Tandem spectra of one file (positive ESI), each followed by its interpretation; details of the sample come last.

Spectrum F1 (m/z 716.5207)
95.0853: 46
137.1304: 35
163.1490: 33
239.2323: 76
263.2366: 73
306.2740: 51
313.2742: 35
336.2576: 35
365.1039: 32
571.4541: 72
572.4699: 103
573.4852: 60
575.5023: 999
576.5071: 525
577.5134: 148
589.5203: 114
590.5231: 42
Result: PE 34:2, C39H74NO8P, [M+H]+; phosphatidylethanolamine by its class-specific fragments. Elutes at 9.5 min.
Peak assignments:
589.5203 C38H69O4+
575.5023 C37H67O4+
573.4852 C37H65O4+
572.4699 C36H62NO4+
263.2366 C18H31O+
95.0853 C7H11+

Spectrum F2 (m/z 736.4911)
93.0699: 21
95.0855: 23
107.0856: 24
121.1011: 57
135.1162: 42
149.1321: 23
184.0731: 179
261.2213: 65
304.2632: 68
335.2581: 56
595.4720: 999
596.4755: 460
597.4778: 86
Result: Composition C41H71NO8P+; not identified further. Estimated probability 1.00. Elutes at 9.7 min.
Peak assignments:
595.4720 C39H63O4+
335.2581 C21H35O3+
304.2632 C20H34NO+
261.2213 C18H29O+
184.0731 C5H15NO4P+
135.1162 C10H15+
121.1011 C9H13+

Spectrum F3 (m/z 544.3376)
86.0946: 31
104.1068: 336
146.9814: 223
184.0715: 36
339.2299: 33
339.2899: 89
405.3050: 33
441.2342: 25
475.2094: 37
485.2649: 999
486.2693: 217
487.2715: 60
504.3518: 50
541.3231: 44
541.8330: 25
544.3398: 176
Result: Tentative: LPC 18:1 (C26H52NO7P, [M+Na]+). The chain is known only by its carbons and double bonds. (lysophosphatidylcholine). Elutes at 7.2 min.
Peak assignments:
544.3398 C26H52NNaO7P+ precursor
485.2649 C23H43NaO7P+
339.2899 C21H39O3+
146.9814 C2H5NaO4P+
104.1068 C5H14NO+

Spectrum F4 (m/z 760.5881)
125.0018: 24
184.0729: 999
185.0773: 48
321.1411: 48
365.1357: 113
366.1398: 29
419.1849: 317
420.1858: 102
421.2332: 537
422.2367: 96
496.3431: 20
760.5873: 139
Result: Level 3: PC 34:1 | C42H82NO8P | [M+H]+. Elutes at 7.3 min.
Peak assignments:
760.5873 C42H83NO8P+ precursor
421.2332 C20H38O7P+
365.1357 C15H26O8P+
184.0729 C5H15NO4P+

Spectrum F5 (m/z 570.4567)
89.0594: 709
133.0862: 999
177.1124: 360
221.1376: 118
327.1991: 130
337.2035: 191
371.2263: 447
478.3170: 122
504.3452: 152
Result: Ion C29H64NO9+, likely [M+NH4]+ of C29H60O9; structure open. Likely class: Organooxygen compounds. Estimated probability 0.93. Elutes at 8.1 min.
Peak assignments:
371.2263 C16H35O9+
221.1376 C10H21O5+
177.1124 C8H17O4+
133.0862 C6H13O3+
89.0594 C4H9O2+
Structure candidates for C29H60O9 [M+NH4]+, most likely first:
CCCCCCCCCCCC(C)OCCOCCOCCOCCOCCOCCOCCOCCO 0.26
CCCCCCCCCCCCCOCCOCCOCCOCCOCCOCCOCCOCCO 0.14
CCCCCCCCCCC(CC)OCCOCCOCCOCCOCCOCCOCCOCCO (in silico) 0.04
CCCCCCC(CCCCCC)OCCOCCOCCOCCOCCOCCOCCOCCO (in silico) 0.03
other 0.53

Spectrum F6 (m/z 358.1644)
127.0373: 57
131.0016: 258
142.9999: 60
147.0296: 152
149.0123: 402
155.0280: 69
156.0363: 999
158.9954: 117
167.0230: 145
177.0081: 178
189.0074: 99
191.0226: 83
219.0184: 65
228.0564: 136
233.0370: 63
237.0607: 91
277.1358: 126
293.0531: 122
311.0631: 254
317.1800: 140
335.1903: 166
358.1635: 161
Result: No confident match or formula. Elutes at 6.3 min.

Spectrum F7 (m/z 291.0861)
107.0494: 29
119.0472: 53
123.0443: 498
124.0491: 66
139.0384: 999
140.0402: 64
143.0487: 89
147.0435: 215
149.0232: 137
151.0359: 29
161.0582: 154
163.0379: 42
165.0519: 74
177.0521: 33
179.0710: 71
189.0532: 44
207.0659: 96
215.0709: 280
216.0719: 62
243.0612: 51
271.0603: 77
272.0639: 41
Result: [M+H]+ of C15H14O6. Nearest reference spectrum epicatechin, Oc1cc(O)c2c(c1)OC(c1ccc(O)c(O)c1)C(O)C2; the fit is partial, so an isomer is as likely. Alternative with the same formula: 3`,4,4`,5,7-Pentahydroxyflavan (Oc1cc(O)c2c(c1)OC(c1ccc(O)c(O)c1)CC2O). Class: Flavonoids. Elutes at 3.1 min.
Peak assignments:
207.0659 C11H11O4+
179.0710 C10H11O3+
163.0379 C9H7O3+
147.0435 C9H7O2+
143.0487 C10H7O+
139.0384 C7H7O3+
123.0443 C7H7O2+

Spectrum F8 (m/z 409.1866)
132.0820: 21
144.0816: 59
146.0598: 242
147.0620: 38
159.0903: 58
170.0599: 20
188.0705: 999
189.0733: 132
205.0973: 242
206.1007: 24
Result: Composition C22H25N4O4+; not identified further. Estimated probability 0.99. Elutes at 0.9 min.
Peak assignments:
205.0973 C11H13N2O2+
188.0705 C11H10NO2+
146.0598 C9H8NO+
144.0816 C10H10N+
Structure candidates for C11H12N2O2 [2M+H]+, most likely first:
Tryptophan, NC(Cc1c[nH]c2ccccc12)C(=O)O 0.30
other 0.70

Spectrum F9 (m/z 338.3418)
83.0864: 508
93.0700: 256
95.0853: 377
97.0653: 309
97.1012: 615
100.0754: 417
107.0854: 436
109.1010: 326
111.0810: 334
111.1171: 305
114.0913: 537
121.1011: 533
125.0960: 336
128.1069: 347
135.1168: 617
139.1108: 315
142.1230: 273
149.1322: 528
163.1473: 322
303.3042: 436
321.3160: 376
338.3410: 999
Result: [M+H]+ of FA 22:1 amide, C22H43NO; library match, given at the level the spectrum supports. The chain is known only by its carbons and double bonds. Elutes at 9.7 min.
Peak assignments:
338.3410 C22H44NO+ precursor
321.3160 C22H41O+
303.3042 C22H39+
163.1473 C12H19+
149.1322 C11H17+
142.1230 C8H16NO+
139.1108 C9H15O+
135.1168 C10H15+
128.1069 C7H14NO+
125.0960 C8H13O+
121.1011 C9H13+
114.0913 C6H12NO+
111.1171 C8H15+
111.0810 C7H11O+
109.1010 C8H13+
107.0854 C8H11+
100.0754 C5H10NO+
97.1012 C7H13+
97.0653 C6H9O+
95.0853 C7H11+
93.0700 C7H9+
83.0864 C6H11+

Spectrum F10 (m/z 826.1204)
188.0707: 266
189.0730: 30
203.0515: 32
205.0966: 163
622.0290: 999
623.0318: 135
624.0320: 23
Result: Not annotated. Elutes at 0.9 min.

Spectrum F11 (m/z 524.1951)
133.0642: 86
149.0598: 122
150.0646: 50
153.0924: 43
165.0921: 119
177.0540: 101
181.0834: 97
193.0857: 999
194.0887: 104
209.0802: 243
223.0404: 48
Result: No confident match or formula. Elutes at 4.7 min.

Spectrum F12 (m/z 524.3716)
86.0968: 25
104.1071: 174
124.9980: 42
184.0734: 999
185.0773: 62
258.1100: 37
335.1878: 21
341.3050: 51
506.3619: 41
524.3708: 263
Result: Fragments are those of a lysophosphatidylcholine. Mass fits LPC 18:0, C26H54NO7P, as [M+H]+. The spectrum gives chain length, not branching or attachment site. Elutes at 7.7 min.
Peak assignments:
524.3708 C26H55NO7P+ precursor
506.3619 C26H53NO6P+
341.3050 C21H41O3+
184.0734 C5H15NO4P+
104.1071 C5H14NO+

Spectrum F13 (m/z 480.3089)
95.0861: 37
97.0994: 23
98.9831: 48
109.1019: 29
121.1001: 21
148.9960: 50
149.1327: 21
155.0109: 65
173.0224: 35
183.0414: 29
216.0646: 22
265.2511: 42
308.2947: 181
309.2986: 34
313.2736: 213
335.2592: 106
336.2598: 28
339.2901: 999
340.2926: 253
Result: Level 3: LPE 18:1 | C23H46NO7P | [M+H]+. The chain is known only by its carbons and double bonds. Elutes at 7.1 min.
Peak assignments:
339.2901 C21H39O3+
335.2592 C21H35O3+
313.2736 C19H37O3+
308.2947 C20H38NO+
265.2511 C18H33O+
155.0109 C3H8O5P+

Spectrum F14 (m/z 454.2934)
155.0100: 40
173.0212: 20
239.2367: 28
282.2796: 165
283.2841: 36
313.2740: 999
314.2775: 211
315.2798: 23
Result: lysophosphatidylethanolamine; LPE 16:0; C21H44NO7P; [M+H]+. Elutes at 7.0 min.
Peak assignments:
313.2740 C19H37O3+
282.2796 C18H36NO+

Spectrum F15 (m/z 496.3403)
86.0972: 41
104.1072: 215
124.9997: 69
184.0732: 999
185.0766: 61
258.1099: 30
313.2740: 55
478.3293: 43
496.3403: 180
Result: Fragments are those of a lysophosphatidylcholine. Mass fits LPC 16:0, C24H50NO7P, as [M+H]+. Elutes at 7.0 min.
Peak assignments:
496.3403 C24H51NO7P+ precursor
478.3293 C24H49NO6P+
313.2740 C19H37O3+
184.0732 C5H15NO4P+
124.9997 C2H6O4P+
104.1072 C5H14NO+
86.0972 C5H12N+

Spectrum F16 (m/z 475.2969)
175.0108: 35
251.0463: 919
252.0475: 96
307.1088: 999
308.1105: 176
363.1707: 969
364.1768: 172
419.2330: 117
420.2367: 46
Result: Ion C28H44O4P+, likely [M+H]+ of C28H43O4P; structure open. Likely class: Organic phosphoric acids and derivatives. Estimated probability 0.90. Elutes at 8.3 min.
Peak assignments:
419.2330 C24H36O4P+
363.1707 C20H28O4P+
307.1088 C16H20O4P+
251.0463 C12H12O4P+
Structure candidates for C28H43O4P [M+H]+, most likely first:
bis(2,4-ditert-butylphenyl) hydrogen phosphate, CC(C)(C)c1ccc(OP(=O)(O)Oc2ccc(C(C)(C)C)cc2C(C)(C)C)c(C(C)(C)C)c1 0.30
bis(2,6-ditert-butylphenyl) hydrogen phosphate, CC(C)(C)c1cccc(C(C)(C)C)c1OP(=O)(O)Oc1c(C(C)(C)C)cccc1C(C)(C)C 0.07
CC(C)(C)CC(C)(C)c1ccc(OP(=O)(O)Oc2ccc(C(C)(C)CC(C)(C)C)cc2)cc1 0.04
bis(3,5-ditert-butylphenyl) hydrogen phosphate, CC(C)(C)c1cc(OP(=O)(O)Oc2cc(C(C)(C)C)cc(C(C)(C)C)c2)cc(C(C)(C)C)c1 0.03
other 0.56

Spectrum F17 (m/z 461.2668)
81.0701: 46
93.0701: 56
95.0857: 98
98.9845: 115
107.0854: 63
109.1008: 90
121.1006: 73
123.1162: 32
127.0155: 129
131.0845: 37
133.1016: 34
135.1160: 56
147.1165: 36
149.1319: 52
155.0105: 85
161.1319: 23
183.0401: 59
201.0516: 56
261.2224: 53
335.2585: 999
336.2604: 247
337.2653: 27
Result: Ion C23H42O7P+, likely [M+H]+ of C23H41O7P; structure open. Likely class: Glycerophospholipids. Estimated probability 1.00. Elutes at 7.1 min.
Peak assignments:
335.2585 C21H35O3+
261.2224 C18H29O+
201.0516 C5H14O6P+
155.0105 C3H8O5P+
149.1319 C11H17+
135.1160 C10H15+
127.0155 C2H8O4P+
121.1006 C9H13+
109.1008 C8H13+
107.0854 C8H11+
98.9845 H4O4P+
95.0857 C7H11+
93.0701 C7H9+
81.0701 C6H9+
Structure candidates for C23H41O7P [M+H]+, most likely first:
CCC=CCC=CCC=CCCCCCCCC(=O)OCC(O)COP(=O)(O)OCC 0.44
CCC=CCC=CCC=CCCCCCCCC(=O)OC(CO)COP(=O)(O)OCC (in silico) 0.04
other 0.52

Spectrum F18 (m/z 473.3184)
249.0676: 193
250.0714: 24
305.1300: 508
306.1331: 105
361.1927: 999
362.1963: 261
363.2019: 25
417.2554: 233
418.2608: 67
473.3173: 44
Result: Ion C29H46O3P+, likely [M+H]+ of C29H45O3P; structure open. Likely class: Benzene and substituted derivatives. Estimated probability 0.94. Elutes at 9.8 min.
Peak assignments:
473.3173 C29H46O3P+ precursor
417.2554 C25H38O3P+
361.1927 C21H30O3P+
305.1300 C17H22O3P+
249.0676 C13H14O3P+
Structure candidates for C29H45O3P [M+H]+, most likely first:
CC(C)(C)c1ccc(OP(C)(=O)Oc2ccc(C(C)(C)C)cc2C(C)(C)C)c(C(C)(C)C)c1 0.25
bis(2,4-ditert-butylphenyl) methyl phosphite, COP(Oc1ccc(C(C)(C)C)cc1C(C)(C)C)Oc1ccc(C(C)(C)C)cc1C(C)(C)C 0.14
Cc1cc(C(C)(C)C)c(OP(O)Oc2ccc(C(C)(C)C)cc2C(C)(C)C)c(C(C)(C)C)c1 0.11
other 0.50

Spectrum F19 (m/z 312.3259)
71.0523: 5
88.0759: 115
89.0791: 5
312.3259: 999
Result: Composition C20H42NO+; not identified further. Estimated probability 0.99. Elutes at 9.4 min.
Peak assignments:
312.3259 C20H42NO+ precursor
88.0759 C4H10NO+

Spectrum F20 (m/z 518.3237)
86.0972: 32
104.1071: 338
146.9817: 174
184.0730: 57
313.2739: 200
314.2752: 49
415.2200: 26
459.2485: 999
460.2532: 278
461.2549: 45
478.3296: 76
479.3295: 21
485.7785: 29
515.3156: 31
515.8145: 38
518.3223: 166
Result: Tentative: LPC 16:0 (C24H50NO7P, [M+Na]+). Belongs to lysophosphatidylcholine. Elutes at 7.0 min.
Peak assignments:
459.2485 C21H41NaO7P+
415.2200 C19H37NaO6P+
313.2739 C19H37O3+
146.9817 C2H5NaO4P+
104.1071 C5H14NO+
86.0972 C5H12N+

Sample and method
Source given for the study: food metagenome
Mass spectrometer: maXis
Method: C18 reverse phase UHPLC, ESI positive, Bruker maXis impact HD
Material: Banana_raw
Food category: food_source_plant
Extract: ethanol-water (19:1)
Setting: solid material, frozen
Dataset: GFOP - Food - Beverage - Data set 1
MassIVE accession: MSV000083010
